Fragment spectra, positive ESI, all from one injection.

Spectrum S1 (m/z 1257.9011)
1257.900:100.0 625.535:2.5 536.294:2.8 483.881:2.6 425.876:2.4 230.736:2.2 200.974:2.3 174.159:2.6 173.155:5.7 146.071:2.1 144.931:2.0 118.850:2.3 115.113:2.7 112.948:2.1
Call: Unassigned. RT = 6.8 min

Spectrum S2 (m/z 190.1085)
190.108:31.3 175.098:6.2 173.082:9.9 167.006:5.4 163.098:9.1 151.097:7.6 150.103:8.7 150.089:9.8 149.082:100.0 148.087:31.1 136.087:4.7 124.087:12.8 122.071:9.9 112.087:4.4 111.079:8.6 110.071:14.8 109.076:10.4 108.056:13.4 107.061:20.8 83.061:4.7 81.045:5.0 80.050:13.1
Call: Composition C9H12N5+; not identified further. (p = 0.97). RT = 7.1 min.
Assigned peaks: 190.108 = C9H12N5+ precursor; 173.082 = C9H9N4+ (loss of NH3); 163.098 = C8H11N4+ (loss of HCN); 151.097 = C7H11N4+ (loss of C2HN); 150.103 = C8H12N3+ (loss of CN2); 149.082 = C7H9N4+ (loss of C2H3N); 148.087 = C8H10N3+ (loss of CH2N2); 136.087 = C7H10N3+ (loss of C2H2N2); 124.087 = C6H10N3+ (loss of C3H2N2); 122.071 = C6H8N3+ (loss of C3H4N2); 112.087 = C5H10N3+ (loss of C4H2N2); 110.071 = C5H8N3+ (loss of C4H4N2); 109.076 = C6H9N2+ (loss of C3H3N3); 108.056 = C5H6N3+ (loss of C4H6N2); 107.061 = C6H7N2+ (loss of C3H5N3); 83.061 = C4H7N2+ (loss of C5H5N3); 81.045 = C4H5N2+ (loss of C5H7N3); 80.050 = C5H6N+ (loss of C4H6N4)

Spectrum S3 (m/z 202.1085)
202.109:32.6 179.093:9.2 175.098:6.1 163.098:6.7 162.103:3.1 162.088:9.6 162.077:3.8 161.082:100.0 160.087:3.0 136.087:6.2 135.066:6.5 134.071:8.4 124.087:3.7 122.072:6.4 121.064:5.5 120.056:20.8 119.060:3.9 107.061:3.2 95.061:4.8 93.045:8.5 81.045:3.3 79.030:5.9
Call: Composition C10H12N5+; not identified further. (p = 0.99). RT = 7.5 min.
Assigned peaks: 202.109 = C10H12N5+ precursor; 175.098 = C9H11N4+ (loss of HCN); 163.098 = C8H11N4+ (loss of C2HN); 161.082 = C8H9N4+ (loss of C2H3N); 136.087 = C7H10N3+ (loss of C3H2N2); 135.066 = C6H7N4+ (loss of C4H5N); 134.071 = C7H8N3+ (loss of C3H4N2); 122.072 = C6H8N3+ (loss of C4H4N2); 120.056 = C6H6N3+ (loss of C4H6N2); 95.061 = C5H7N2+ (loss of C5H5N3); 93.045 = C5H5N2+ (loss of C5H7N3); 79.030 = C4H3N2+ (loss of C6H9N3)

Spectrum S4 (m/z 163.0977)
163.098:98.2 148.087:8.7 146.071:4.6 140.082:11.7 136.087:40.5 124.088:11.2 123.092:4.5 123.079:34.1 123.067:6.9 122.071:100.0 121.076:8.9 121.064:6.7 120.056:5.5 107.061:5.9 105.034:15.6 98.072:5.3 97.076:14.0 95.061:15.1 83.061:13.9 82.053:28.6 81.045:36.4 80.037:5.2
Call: Composition C8H11N4+; not identified further. (p = 1.00). RT = 7.1 min.
Assigned peaks: 163.098 = C8H11N4+ precursor; 146.071 = C8H8N3+ (loss of NH3); 136.087 = C7H10N3+ (loss of HCN); 124.088 = C6H10N3+ (loss of C2HN); 122.071 = C6H8N3+ (loss of C2H3N); 121.076 = C7H9N2+ (loss of CH2N2); 120.056 = C6H6N3+ (loss of C2H5N); 107.061 = C6H7N2+ (loss of C2H4N2); 98.072 = C4H8N3+ (loss of C4H3N); 97.076 = C5H9N2+ (loss of C3H2N2); 95.061 = C5H7N2+ (loss of C3H4N2); 83.061 = C4H7N2+ (loss of C4H4N2); 81.045 = C4H5N2+ (loss of C4H6N2)

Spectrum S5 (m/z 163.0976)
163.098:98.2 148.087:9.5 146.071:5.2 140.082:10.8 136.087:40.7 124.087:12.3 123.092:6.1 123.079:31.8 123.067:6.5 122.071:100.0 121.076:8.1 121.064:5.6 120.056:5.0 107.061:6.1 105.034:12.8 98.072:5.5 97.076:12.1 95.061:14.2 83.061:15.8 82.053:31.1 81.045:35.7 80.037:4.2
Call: Composition C8H11N4+; not identified further. (p = 1.00). RT = 7.2 min.
Assigned peaks: 163.098 = C8H11N4+ precursor; 146.071 = C8H8N3+ (loss of NH3); 136.087 = C7H10N3+ (loss of HCN); 124.087 = C6H10N3+ (loss of C2HN); 122.071 = C6H8N3+ (loss of C2H3N); 121.076 = C7H9N2+ (loss of CH2N2); 120.056 = C6H6N3+ (loss of C2H5N); 107.061 = C6H7N2+ (loss of C2H4N2); 98.072 = C4H8N3+ (loss of C4H3N); 97.076 = C5H9N2+ (loss of C3H2N2); 95.061 = C5H7N2+ (loss of C3H4N2); 83.061 = C4H7N2+ (loss of C4H4N2); 81.045 = C4H5N2+ (loss of C4H6N2)

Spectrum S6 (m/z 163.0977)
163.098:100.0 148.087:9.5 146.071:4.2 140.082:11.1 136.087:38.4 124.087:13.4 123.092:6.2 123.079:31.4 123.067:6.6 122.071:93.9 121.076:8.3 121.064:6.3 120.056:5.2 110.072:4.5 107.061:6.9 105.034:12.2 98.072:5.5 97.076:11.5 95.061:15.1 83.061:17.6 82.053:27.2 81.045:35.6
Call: Composition C8H11N4+; not identified further. (p = 1.00). RT = 7.4 min.
Assigned peaks: 163.098 = C8H11N4+ precursor; 146.071 = C8H8N3+ (loss of NH3); 136.087 = C7H10N3+ (loss of HCN); 124.087 = C6H10N3+ (loss of C2HN); 122.071 = C6H8N3+ (loss of C2H3N); 121.076 = C7H9N2+ (loss of CH2N2); 120.056 = C6H6N3+ (loss of C2H5N); 110.072 = C5H8N3+ (loss of C3H3N); 107.061 = C6H7N2+ (loss of C2H4N2); 98.072 = C4H8N3+ (loss of C4H3N); 97.076 = C5H9N2+ (loss of C3H2N2); 95.061 = C5H7N2+ (loss of C3H4N2); 83.061 = C4H7N2+ (loss of C4H4N2); 81.045 = C4H5N2+ (loss of C4H6N2)

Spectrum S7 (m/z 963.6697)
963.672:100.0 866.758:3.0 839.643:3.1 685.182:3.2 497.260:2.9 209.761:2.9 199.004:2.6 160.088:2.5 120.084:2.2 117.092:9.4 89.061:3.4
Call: No confident match or formula. RT = 7.4 min

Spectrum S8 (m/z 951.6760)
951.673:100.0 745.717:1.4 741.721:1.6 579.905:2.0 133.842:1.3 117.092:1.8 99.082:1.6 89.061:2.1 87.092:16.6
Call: Unassigned. RT = 7.3 min

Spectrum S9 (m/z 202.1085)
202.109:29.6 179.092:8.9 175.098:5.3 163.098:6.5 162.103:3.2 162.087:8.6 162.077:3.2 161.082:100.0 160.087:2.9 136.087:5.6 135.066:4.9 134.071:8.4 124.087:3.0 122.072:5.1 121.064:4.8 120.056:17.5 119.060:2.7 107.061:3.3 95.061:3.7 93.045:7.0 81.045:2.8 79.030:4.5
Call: Composition C10H12N5+; not identified further. (p = 0.99). RT = 7.3 min.
Assigned peaks: 202.109 = C10H12N5+ precursor; 175.098 = C9H11N4+ (loss of HCN); 163.098 = C8H11N4+ (loss of C2HN); 161.082 = C8H9N4+ (loss of C2H3N); 136.087 = C7H10N3+ (loss of C3H2N2); 135.066 = C6H7N4+ (loss of C4H5N); 134.071 = C7H8N3+ (loss of C3H4N2); 122.072 = C6H8N3+ (loss of C4H4N2); 120.056 = C6H6N3+ (loss of C4H6N2); 93.045 = C5H5N2+ (loss of C5H7N3); 79.030 = C4H3N2+ (loss of C6H9N3)

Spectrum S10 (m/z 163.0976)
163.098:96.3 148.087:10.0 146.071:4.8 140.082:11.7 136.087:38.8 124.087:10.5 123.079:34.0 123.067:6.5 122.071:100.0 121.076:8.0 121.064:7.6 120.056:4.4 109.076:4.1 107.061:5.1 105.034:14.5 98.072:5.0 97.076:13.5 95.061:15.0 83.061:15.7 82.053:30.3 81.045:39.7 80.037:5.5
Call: Composition C8H11N4+; not identified further. (p = 1.00). RT = 7.0 min.
Assigned peaks: 163.098 = C8H11N4+ precursor; 146.071 = C8H8N3+ (loss of NH3); 136.087 = C7H10N3+ (loss of HCN); 124.087 = C6H10N3+ (loss of C2HN); 122.071 = C6H8N3+ (loss of C2H3N); 121.076 = C7H9N2+ (loss of CH2N2); 120.056 = C6H6N3+ (loss of C2H5N); 109.076 = C6H9N2+ (loss of C2H2N2); 107.061 = C6H7N2+ (loss of C2H4N2); 98.072 = C4H8N3+ (loss of C4H3N); 97.076 = C5H9N2+ (loss of C3H2N2); 95.061 = C5H7N2+ (loss of C3H4N2); 83.061 = C4H7N2+ (loss of C4H4N2); 81.045 = C4H5N2+ (loss of C4H6N2)

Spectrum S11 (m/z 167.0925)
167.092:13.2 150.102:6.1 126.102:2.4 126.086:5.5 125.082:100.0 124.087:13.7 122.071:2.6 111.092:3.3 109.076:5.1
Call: Composition C7H11N4O+; not identified further. Class: Organonitrogen compounds. (p = 0.98). RT = 7.0 min.
Assigned peaks: 167.092 = C7H11N4O+ precursor; 125.082 = C5H9N4+ (loss of C2H2O); 124.087 = C6H10N3+ (loss of HNCO); 109.076 = C6H9N2+ (loss of CH2N2O)

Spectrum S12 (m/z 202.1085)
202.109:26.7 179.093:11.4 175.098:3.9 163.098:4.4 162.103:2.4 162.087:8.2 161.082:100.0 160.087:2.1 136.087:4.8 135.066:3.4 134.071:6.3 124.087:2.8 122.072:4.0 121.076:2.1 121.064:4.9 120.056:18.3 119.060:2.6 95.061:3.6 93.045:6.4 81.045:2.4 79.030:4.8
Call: Composition C10H12N5+; not identified further. (p = 0.99). RT = 7.1 min.
Assigned peaks: 202.109 = C10H12N5+ precursor; 163.098 = C8H11N4+ (loss of C2HN); 161.082 = C8H9N4+ (loss of C2H3N); 136.087 = C7H10N3+ (loss of C3H2N2); 134.071 = C7H8N3+ (loss of C3H4N2); 120.056 = C6H6N3+ (loss of C4H6N2); 93.045 = C5H5N2+ (loss of C5H7N3); 79.030 = C4H3N2+ (loss of C6H9N3)

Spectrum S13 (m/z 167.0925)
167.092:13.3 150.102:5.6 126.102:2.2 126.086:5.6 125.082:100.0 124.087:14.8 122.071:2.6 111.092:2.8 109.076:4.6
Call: Composition C7H11N4O+; not identified further. Class: Organonitrogen compounds. (p = 0.98). RT = 7.1 min.
Assigned peaks: 167.092 = C7H11N4O+ precursor; 125.082 = C5H9N4+ (loss of C2H2O); 124.087 = C6H10N3+ (loss of HNCO); 109.076 = C6H9N2+ (loss of CH2N2O)

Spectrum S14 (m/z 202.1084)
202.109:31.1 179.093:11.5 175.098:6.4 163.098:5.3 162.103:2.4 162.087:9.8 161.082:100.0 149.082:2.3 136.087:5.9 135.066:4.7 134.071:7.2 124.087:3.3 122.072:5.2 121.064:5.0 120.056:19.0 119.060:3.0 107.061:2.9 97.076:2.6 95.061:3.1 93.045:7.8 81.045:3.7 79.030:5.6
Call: Composition C10H12N5+; not identified further. (p = 0.99). RT = 6.9 min.
Assigned peaks: 202.109 = C10H12N5+ precursor; 175.098 = C9H11N4+ (loss of HCN); 163.098 = C8H11N4+ (loss of C2HN); 161.082 = C8H9N4+ (loss of C2H3N); 136.087 = C7H10N3+ (loss of C3H2N2); 135.066 = C6H7N4+ (loss of C4H5N); 134.071 = C7H8N3+ (loss of C3H4N2); 122.072 = C6H8N3+ (loss of C4H4N2); 120.056 = C6H6N3+ (loss of C4H6N2); 93.045 = C5H5N2+ (loss of C5H7N3); 79.030 = C4H3N2+ (loss of C6H9N3)

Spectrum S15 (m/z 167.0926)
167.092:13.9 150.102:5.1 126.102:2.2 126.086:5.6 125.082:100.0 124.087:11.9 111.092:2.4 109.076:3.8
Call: Composition C7H11N4O+; not identified further. Class: Organonitrogen compounds. (p = 0.98). RT = 6.9 min.
Assigned peaks: 167.092 = C7H11N4O+ precursor; 125.082 = C5H9N4+ (loss of C2H2O); 124.087 = C6H10N3+ (loss of HNCO)

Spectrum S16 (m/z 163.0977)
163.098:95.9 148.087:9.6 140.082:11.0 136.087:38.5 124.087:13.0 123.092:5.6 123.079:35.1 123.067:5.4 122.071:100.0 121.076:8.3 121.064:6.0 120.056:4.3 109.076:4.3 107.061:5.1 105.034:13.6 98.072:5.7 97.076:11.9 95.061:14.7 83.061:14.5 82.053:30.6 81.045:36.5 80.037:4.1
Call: Composition C8H11N4+; not identified further. (p = 1.00). RT = 7.5 min.
Assigned peaks: 163.098 = C8H11N4+ precursor; 136.087 = C7H10N3+ (loss of HCN); 124.087 = C6H10N3+ (loss of C2HN); 122.071 = C6H8N3+ (loss of C2H3N); 121.076 = C7H9N2+ (loss of CH2N2); 120.056 = C6H6N3+ (loss of C2H5N); 109.076 = C6H9N2+ (loss of C2H2N2); 107.061 = C6H7N2+ (loss of C2H4N2); 98.072 = C4H8N3+ (loss of C4H3N); 97.076 = C5H9N2+ (loss of C3H2N2); 95.061 = C5H7N2+ (loss of C3H4N2); 83.061 = C4H7N2+ (loss of C4H4N2); 81.045 = C4H5N2+ (loss of C4H6N2)

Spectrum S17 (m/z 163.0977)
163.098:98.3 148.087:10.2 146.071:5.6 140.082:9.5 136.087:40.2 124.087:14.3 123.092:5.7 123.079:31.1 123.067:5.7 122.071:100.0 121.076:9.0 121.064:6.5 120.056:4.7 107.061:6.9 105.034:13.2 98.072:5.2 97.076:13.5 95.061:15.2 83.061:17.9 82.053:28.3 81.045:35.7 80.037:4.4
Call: Composition C8H11N4+; not identified further. (p = 1.00). RT = 7.3 min.
Assigned peaks: 163.098 = C8H11N4+ precursor; 146.071 = C8H8N3+ (loss of NH3); 136.087 = C7H10N3+ (loss of HCN); 124.087 = C6H10N3+ (loss of C2HN); 122.071 = C6H8N3+ (loss of C2H3N); 121.076 = C7H9N2+ (loss of CH2N2); 120.056 = C6H6N3+ (loss of C2H5N); 107.061 = C6H7N2+ (loss of C2H4N2); 98.072 = C4H8N3+ (loss of C4H3N); 97.076 = C5H9N2+ (loss of C3H2N2); 95.061 = C5H7N2+ (loss of C3H4N2); 83.061 = C4H7N2+ (loss of C4H4N2); 81.045 = C4H5N2+ (loss of C4H6N2)

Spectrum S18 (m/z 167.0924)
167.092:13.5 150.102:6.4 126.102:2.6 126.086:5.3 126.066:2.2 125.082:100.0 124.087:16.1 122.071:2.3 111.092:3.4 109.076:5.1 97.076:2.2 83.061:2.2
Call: C7H11N4O+; most likely C7H10N4O as [M+H]+. No structure assigned. Class: Organonitrogen compounds. (p = 0.95). RT = 7.2 min.
Candidates for C7H10N4O [M+H]+, with the chance of each: 0.06 CC(=O)Nc1nc(C)nc(C)n1 (in silico); 0.05 CC(=O)Nc1nnc(C)c(C)n1 (in silico); 0.04 N-[6-(methylamino)pyrimidin-4-yl]acetamide, CNc1cc(NC(C)=O)ncn1; 0.85 other
Assigned peaks: 167.092 = C7H11N4O+ precursor; 125.082 = C5H9N4+ (loss of C2H2O); 124.087 = C6H10N3+ (loss of HNCO); 109.076 = C6H9N2+ (loss of CH2N2O)

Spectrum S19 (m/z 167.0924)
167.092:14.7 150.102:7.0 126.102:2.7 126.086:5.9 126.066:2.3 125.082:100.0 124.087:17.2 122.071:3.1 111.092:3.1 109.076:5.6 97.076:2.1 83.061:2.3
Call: C7H11N4O+; most likely C7H10N4O as [M+H]+. No structure assigned. Class: Organonitrogen compounds. (p = 0.95). RT = 7.3 min.
Candidates for C7H10N4O [M+H]+, with the chance of each: 0.06 CC(=O)Nc1nc(C)nc(C)n1 (in silico); 0.05 CC(=O)Nc1nnc(C)c(C)n1 (in silico); 0.04 N-[6-(methylamino)pyrimidin-4-yl]acetamide, CNc1cc(NC(C)=O)ncn1; 0.85 other
Assigned peaks: 167.092 = C7H11N4O+ precursor; 125.082 = C5H9N4+ (loss of C2H2O); 124.087 = C6H10N3+ (loss of HNCO); 109.076 = C6H9N2+ (loss of CH2N2O)

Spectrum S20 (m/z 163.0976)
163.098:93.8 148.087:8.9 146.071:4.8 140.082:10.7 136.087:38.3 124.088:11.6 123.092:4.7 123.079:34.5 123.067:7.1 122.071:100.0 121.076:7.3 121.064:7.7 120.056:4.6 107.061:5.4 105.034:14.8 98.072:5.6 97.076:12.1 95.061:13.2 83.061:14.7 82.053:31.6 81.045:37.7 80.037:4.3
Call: Composition C8H11N4+; not identified further. (p = 1.00). RT = 6.9 min.
Assigned peaks: 163.098 = C8H11N4+ precursor; 146.071 = C8H8N3+ (loss of NH3); 136.087 = C7H10N3+ (loss of HCN); 124.088 = C6H10N3+ (loss of C2HN); 122.071 = C6H8N3+ (loss of C2H3N); 121.076 = C7H9N2+ (loss of CH2N2); 120.056 = C6H6N3+ (loss of C2H5N); 107.061 = C6H7N2+ (loss of C2H4N2); 98.072 = C4H8N3+ (loss of C4H3N); 97.076 = C5H9N2+ (loss of C3H2N2); 95.061 = C5H7N2+ (loss of C3H4N2); 83.061 = C4H7N2+ (loss of C4H4N2); 81.045 = C4H5N2+ (loss of C4H6N2)

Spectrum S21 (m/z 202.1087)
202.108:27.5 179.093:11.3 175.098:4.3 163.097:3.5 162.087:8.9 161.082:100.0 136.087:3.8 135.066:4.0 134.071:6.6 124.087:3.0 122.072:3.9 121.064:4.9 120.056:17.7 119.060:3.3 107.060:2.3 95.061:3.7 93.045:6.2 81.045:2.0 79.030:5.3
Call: Composition C10H12N5+; not identified further. (p = 0.99). RT = 7.0 min.
Assigned peaks: 202.108 = C10H12N5+ precursor; 175.098 = C9H11N4+ (loss of HCN); 161.082 = C8H9N4+ (loss of C2H3N); 135.066 = C6H7N4+ (loss of C4H5N); 134.071 = C7H8N3+ (loss of C3H4N2); 120.056 = C6H6N3+ (loss of C4H6N2); 93.045 = C5H5N2+ (loss of C5H7N3); 79.030 = C4H3N2+ (loss of C6H9N3)

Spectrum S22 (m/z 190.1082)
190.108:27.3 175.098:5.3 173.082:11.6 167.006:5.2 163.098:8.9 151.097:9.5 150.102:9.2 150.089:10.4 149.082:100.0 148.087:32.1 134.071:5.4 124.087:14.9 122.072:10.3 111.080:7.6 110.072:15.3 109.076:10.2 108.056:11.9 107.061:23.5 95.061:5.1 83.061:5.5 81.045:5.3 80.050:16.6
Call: Composition C9H12N5+; not identified further. (p = 0.97). RT = 7.3 min.
Assigned peaks: 190.108 = C9H12N5+ precursor; 173.082 = C9H9N4+ (loss of NH3); 163.098 = C8H11N4+ (loss of HCN); 151.097 = C7H11N4+ (loss of C2HN); 150.102 = C8H12N3+ (loss of CN2); 149.082 = C7H9N4+ (loss of C2H3N); 148.087 = C8H10N3+ (loss of CH2N2); 134.071 = C7H8N3+ (loss of C2H4N2); 124.087 = C6H10N3+ (loss of C3H2N2); 122.072 = C6H8N3+ (loss of C3H4N2); 110.072 = C5H8N3+ (loss of C4H4N2); 109.076 = C6H9N2+ (loss of C3H3N3); 108.056 = C5H6N3+ (loss of C4H6N2); 107.061 = C6H7N2+ (loss of C3H5N3); 95.061 = C5H7N2+ (loss of C4H5N3); 83.061 = C4H7N2+ (loss of C5H5N3); 81.045 = C4H5N2+ (loss of C5H7N3); 80.050 = C5H6N+ (loss of C4H6N4)

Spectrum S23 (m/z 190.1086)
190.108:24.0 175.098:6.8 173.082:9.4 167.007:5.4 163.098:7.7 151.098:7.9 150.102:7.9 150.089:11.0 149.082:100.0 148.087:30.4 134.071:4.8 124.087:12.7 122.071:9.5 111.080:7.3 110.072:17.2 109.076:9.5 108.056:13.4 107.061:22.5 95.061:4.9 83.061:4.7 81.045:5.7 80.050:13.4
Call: Composition C9H12N5+; not identified further. (p = 0.97). RT = 7.2 min.
Assigned peaks: 190.108 = C9H12N5+ precursor; 173.082 = C9H9N4+ (loss of NH3); 163.098 = C8H11N4+ (loss of HCN); 151.098 = C7H11N4+ (loss of C2HN); 150.102 = C8H12N3+ (loss of CN2); 149.082 = C7H9N4+ (loss of C2H3N); 148.087 = C8H10N3+ (loss of CH2N2); 134.071 = C7H8N3+ (loss of C2H4N2); 124.087 = C6H10N3+ (loss of C3H2N2); 122.071 = C6H8N3+ (loss of C3H4N2); 110.072 = C5H8N3+ (loss of C4H4N2); 109.076 = C6H9N2+ (loss of C3H3N3); 108.056 = C5H6N3+ (loss of C4H6N2); 107.061 = C6H7N2+ (loss of C3H5N3); 95.061 = C5H7N2+ (loss of C4H5N3); 83.061 = C4H7N2+ (loss of C5H5N3); 81.045 = C4H5N2+ (loss of C5H7N3); 80.050 = C5H6N+ (loss of C4H6N4)

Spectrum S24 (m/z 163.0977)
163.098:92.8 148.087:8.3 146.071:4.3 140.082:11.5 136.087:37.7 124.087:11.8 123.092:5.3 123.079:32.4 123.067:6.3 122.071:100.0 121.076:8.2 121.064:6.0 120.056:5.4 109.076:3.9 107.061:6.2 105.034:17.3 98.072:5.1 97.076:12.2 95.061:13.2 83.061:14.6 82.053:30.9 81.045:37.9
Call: Composition C8H11N4+; not identified further. (p = 1.00). RT = 6.8 min.
Assigned peaks: 163.098 = C8H11N4+ precursor; 146.071 = C8H8N3+ (loss of NH3); 136.087 = C7H10N3+ (loss of HCN); 124.087 = C6H10N3+ (loss of C2HN); 122.071 = C6H8N3+ (loss of C2H3N); 121.076 = C7H9N2+ (loss of CH2N2); 120.056 = C6H6N3+ (loss of C2H5N); 107.061 = C6H7N2+ (loss of C2H4N2); 98.072 = C4H8N3+ (loss of C4H3N); 97.076 = C5H9N2+ (loss of C3H2N2); 95.061 = C5H7N2+ (loss of C3H4N2); 83.061 = C4H7N2+ (loss of C4H4N2); 81.045 = C4H5N2+ (loss of C4H6N2)

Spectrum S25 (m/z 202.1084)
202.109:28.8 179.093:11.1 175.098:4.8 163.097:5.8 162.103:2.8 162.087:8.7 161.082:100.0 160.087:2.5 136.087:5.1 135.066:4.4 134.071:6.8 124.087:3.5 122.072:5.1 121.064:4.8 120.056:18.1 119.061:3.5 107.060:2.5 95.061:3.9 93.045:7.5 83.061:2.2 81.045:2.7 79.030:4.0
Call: Composition C10H12N5+; not identified further. (p = 0.99). RT = 7.4 min.
Assigned peaks: 202.109 = C10H12N5+ precursor; 175.098 = C9H11N4+ (loss of HCN); 163.097 = C8H11N4+ (loss of C2HN); 161.082 = C8H9N4+ (loss of C2H3N); 136.087 = C7H10N3+ (loss of C3H2N2); 135.066 = C6H7N4+ (loss of C4H5N); 134.071 = C7H8N3+ (loss of C3H4N2); 122.072 = C6H8N3+ (loss of C4H4N2); 120.056 = C6H6N3+ (loss of C4H6N2); 93.045 = C5H5N2+ (loss of C5H7N3); 79.030 = C4H3N2+ (loss of C6H9N3)

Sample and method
Listed for the study as a whole: Homo sapiens, environmental samples
Acquired on: Orbitrap (Q-Exactive)
Study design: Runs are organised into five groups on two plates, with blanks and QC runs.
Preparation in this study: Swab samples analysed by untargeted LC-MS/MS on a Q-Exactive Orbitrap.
This injection: material: swab
